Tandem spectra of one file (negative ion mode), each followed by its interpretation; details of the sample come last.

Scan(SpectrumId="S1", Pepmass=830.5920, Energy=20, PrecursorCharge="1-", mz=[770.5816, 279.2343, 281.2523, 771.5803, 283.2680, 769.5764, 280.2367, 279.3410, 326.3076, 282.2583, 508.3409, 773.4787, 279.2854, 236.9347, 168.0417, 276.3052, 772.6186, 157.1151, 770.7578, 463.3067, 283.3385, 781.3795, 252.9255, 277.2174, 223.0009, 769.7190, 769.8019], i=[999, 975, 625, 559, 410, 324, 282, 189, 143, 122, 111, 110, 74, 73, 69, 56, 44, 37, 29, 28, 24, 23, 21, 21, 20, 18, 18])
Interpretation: Ion C45H85NO10P-, likely [M+HCOO]- of C44H84NO8P; structure open. Likely class: Glycerophospholipids. Confidence 0.95. Retention time: 4.7 min.

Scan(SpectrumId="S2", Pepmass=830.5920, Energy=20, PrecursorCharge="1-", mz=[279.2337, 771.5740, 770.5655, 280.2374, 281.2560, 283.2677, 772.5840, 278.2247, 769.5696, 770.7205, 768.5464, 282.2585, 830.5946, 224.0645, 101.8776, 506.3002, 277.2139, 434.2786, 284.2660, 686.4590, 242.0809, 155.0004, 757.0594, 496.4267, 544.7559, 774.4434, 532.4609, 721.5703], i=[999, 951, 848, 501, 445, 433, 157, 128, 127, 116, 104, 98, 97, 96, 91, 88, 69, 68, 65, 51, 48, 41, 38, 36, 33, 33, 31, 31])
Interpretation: Ion C45H85NO10P-, likely [M+HCOO]- of C44H84NO8P; structure open. Likely class: Glycerophospholipids. Confidence 0.95. Retention time: 4.7 min.

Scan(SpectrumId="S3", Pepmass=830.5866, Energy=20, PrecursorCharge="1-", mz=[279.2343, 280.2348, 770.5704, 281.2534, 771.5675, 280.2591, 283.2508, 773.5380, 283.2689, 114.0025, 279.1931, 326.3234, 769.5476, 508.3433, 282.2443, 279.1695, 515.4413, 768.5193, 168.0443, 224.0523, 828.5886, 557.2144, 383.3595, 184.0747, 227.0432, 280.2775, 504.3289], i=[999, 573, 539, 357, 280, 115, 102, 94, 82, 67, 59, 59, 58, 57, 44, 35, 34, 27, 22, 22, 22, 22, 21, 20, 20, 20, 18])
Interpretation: Ion C45H85NO10P-, likely [M+HCOO]- of C44H84NO8P; structure open. Likely class: Glycerophospholipids. Confidence 0.95. Retention time: 4.7 min.

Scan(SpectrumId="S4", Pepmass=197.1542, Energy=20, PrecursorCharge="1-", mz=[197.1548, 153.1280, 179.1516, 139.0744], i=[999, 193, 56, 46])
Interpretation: Composition C12H21O2-; not identified further. Confidence 0.99. Retention time: 4.8 min.

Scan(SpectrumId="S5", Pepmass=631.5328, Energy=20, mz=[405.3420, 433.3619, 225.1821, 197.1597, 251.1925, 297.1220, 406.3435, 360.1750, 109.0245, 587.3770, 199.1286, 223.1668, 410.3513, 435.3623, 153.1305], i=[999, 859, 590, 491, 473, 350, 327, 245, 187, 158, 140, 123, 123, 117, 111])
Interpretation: Unknown. Retention time: 4.9 min.

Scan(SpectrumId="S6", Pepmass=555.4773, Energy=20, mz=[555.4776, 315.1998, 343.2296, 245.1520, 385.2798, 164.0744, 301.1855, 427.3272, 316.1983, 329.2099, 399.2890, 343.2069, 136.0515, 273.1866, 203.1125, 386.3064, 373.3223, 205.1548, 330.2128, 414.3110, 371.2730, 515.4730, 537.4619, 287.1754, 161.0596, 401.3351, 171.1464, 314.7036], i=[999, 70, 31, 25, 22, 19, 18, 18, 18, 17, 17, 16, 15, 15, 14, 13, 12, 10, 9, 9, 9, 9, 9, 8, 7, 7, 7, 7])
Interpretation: No annotation. Retention time: 5.0 min.

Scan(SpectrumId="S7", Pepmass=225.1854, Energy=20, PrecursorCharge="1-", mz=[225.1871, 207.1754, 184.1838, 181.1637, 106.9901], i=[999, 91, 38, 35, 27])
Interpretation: Ion C14H25O2-, likely [M-H]- of C14H26O2; structure open. Confidence 0.90. Retention time: 5.0 min.

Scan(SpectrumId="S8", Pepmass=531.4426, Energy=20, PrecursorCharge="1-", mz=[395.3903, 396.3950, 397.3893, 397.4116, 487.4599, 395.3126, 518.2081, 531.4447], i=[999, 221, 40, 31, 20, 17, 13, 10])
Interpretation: Ion C34H59O4-, likely [M-H]- of C34H60O4; structure open. Likely class: Phenols. Confidence 0.99. Retention time: 5.1 min.
Chance of each structure for C34H60O4 [M-H]-: CCCCCCCCCCCCCCCCCCCCCCCCCC(=O)OCCc1ccc(O)c(O)c1 (in silico) (15%); tetracosyl 3-(4-hydroxy-3-methoxyphenyl)propanoate, CCCCCCCCCCCCCCCCCCCCCCCCOC(=O)CCc1ccc(O)c(OC)c1 (5%); none of these (80%)

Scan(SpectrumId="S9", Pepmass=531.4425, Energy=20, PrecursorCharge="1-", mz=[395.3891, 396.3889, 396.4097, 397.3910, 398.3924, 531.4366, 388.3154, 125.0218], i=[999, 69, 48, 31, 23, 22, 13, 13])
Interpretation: Ion C34H59O4-, likely [M-H]- of C34H60O4; structure open. Likely class: Phenols. Confidence 0.99. Retention time: 5.2 min.
Chance of each structure for C34H60O4 [M-H]-: CCCCCCCCCCCCCCCCCCCCCCCCCC(=O)OCCc1ccc(O)c(O)c1 (in silico) (15%); tetracosyl 3-(4-hydroxy-3-methoxyphenyl)propanoate, CCCCCCCCCCCCCCCCCCCCCCCCOC(=O)CCc1ccc(O)c(OC)c1 (5%); none of these (80%)

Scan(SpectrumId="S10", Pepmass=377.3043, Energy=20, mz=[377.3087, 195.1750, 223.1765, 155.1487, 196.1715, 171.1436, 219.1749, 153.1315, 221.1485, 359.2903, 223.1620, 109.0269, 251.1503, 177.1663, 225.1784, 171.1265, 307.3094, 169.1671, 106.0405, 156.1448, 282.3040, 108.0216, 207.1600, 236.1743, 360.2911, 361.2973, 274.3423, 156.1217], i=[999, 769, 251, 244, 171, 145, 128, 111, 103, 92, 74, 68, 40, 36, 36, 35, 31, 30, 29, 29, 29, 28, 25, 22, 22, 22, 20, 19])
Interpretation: Not annotated. Retention time: 5.2 min.

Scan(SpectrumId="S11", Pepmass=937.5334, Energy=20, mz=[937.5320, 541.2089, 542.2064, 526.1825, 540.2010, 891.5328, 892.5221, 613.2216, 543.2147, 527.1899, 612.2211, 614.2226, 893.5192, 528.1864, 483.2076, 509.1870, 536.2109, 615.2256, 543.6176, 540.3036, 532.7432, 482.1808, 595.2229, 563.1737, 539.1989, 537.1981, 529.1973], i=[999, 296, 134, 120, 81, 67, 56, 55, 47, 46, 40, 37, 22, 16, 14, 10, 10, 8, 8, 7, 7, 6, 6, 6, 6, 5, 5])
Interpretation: Unassigned. Retention time: 5.3 min.

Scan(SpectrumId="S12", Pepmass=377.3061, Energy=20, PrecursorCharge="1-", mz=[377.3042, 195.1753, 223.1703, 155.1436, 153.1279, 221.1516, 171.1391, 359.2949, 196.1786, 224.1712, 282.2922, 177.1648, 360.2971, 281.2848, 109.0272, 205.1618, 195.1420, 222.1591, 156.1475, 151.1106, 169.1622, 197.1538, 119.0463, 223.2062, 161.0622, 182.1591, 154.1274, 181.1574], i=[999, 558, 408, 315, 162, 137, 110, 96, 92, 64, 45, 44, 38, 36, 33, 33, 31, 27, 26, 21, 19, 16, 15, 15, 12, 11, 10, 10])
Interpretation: Composition C24H41O3-; not identified further. Confidence 0.94. Retention time: 5.4 min.

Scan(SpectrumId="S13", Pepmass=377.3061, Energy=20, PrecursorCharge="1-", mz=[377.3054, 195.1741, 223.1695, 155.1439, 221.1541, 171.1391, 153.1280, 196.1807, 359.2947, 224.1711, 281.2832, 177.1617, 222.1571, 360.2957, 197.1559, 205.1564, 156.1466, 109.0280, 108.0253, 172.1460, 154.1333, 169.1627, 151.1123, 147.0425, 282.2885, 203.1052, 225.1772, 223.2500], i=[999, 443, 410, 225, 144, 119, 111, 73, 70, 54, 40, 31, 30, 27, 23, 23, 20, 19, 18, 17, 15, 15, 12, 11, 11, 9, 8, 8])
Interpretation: Composition C24H41O3-; not identified further. Confidence 0.94. Retention time: 5.4 min.

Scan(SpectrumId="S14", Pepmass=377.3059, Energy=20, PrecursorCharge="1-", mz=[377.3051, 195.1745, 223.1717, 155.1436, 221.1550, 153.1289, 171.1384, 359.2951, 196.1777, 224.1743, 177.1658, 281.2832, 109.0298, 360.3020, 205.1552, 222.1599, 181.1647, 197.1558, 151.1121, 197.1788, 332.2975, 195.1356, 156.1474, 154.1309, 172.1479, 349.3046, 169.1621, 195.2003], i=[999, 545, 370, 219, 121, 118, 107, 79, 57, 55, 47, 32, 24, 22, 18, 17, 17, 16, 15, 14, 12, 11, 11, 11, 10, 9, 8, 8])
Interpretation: Composition C24H41O3-; not identified further. Confidence 0.94. Retention time: 5.4 min.

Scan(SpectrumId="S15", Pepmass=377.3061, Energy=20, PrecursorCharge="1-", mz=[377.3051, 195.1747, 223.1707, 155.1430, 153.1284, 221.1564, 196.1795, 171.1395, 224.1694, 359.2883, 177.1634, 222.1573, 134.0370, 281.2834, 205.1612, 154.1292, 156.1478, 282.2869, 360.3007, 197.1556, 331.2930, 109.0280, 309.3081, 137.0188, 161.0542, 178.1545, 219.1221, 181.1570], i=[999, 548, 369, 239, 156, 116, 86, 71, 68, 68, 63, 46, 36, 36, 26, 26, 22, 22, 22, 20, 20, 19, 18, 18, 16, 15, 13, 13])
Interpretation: Composition C24H41O3-; not identified further. Confidence 0.94. Retention time: 5.4 min.

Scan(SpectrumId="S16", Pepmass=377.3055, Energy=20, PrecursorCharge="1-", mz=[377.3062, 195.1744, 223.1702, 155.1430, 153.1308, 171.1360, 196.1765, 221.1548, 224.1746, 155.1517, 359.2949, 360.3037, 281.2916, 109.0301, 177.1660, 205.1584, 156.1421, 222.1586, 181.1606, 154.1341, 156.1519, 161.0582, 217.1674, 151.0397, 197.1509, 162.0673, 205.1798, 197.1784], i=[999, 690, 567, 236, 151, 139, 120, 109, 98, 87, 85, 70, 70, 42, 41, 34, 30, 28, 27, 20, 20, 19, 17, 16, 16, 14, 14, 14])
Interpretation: Composition C24H41O3-; not identified further. Confidence 0.94. Retention time: 5.5 min.

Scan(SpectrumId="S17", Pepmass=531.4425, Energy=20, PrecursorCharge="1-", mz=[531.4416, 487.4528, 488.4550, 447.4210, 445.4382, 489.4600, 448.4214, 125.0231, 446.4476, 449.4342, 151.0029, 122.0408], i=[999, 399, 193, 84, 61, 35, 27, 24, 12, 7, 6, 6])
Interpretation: Ion C34H59O4-, likely [M-H]- of C34H60O4; structure open. Likely class: Organooxygen compounds. Confidence 0.90. Retention time: 5.5 min.
Chance of each structure for C34H60O4 [M-H]-: CCCCCCCCCCCCCCCCCCCCCCCCCCCC(=O)c1c(O)cc(O)cc1O (in silico) (11%); none of these (89%)

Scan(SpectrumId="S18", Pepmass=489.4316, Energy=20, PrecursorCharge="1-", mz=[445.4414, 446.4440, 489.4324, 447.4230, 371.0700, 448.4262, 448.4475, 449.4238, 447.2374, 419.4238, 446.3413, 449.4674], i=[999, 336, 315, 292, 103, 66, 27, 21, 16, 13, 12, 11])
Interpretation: Ion C32H57O3-, likely [M-H]- of C32H58O3; structure open. Likely class: Pyrans. Confidence 0.99. Retention time: 5.5 min.
Chance of each structure for C32H58O3 [M-H]-: CCCCCCCCCCCCCCCCCCCCCCCCCCCc1cc(O)cc(=O)o1 (in silico) (15%); isotenuifolide, C=C1OC(=O)C(=CCCCCCCCCCCCCCCCCCCCCCCCCCC)C1O (3%); none of these (82%)

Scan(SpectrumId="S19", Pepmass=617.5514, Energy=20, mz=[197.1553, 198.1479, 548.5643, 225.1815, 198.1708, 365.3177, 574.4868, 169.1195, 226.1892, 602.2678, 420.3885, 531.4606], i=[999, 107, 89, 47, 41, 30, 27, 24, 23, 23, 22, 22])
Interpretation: No confident match or formula. Retention time: 5.5 min.

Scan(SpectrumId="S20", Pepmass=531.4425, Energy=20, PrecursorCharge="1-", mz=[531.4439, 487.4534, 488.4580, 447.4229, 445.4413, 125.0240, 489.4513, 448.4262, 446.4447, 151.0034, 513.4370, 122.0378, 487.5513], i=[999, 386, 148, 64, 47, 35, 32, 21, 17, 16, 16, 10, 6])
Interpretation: Ion C34H59O4-, likely [M-H]- of C34H60O4; structure open. Likely class: Organooxygen compounds. Confidence 0.90. Retention time: 5.6 min.
Chance of each structure for C34H60O4 [M-H]-: CCCCCCCCCCCCCCCCCCCCCCCCCCCC(=O)c1c(O)cc(O)cc1O (in silico) (11%); none of these (89%)

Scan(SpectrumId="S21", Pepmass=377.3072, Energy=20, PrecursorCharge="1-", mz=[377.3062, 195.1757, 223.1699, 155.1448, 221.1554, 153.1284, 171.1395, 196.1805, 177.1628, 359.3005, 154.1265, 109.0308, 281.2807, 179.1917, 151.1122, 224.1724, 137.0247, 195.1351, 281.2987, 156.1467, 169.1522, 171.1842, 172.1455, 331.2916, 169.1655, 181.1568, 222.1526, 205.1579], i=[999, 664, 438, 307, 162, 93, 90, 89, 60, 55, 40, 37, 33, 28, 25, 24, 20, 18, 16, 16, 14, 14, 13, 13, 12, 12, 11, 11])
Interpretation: Composition C24H41O3-; not identified further. Confidence 0.94. Retention time: 5.6 min.

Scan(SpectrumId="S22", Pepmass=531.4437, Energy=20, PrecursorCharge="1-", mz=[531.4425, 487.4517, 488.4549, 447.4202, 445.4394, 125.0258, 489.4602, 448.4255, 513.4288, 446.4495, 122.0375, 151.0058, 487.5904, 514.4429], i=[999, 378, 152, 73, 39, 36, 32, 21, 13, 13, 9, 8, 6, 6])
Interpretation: Ion C34H59O4-, likely [M-H]- of C34H60O4; structure open. Likely class: Organooxygen compounds. Confidence 0.90. Retention time: 5.6 min.
Chance of each structure for C34H60O4 [M-H]-: CCCCCCCCCCCCCCCCCCCCCCCCCCCC(=O)c1c(O)cc(O)cc1O (in silico) (11%); none of these (89%)

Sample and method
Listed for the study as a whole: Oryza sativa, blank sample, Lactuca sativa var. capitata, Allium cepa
Instrument: Waters Xevo G2 Q-Tof
This injection: tissue: shoot system; organism: Houttuynia cordata
Dataset: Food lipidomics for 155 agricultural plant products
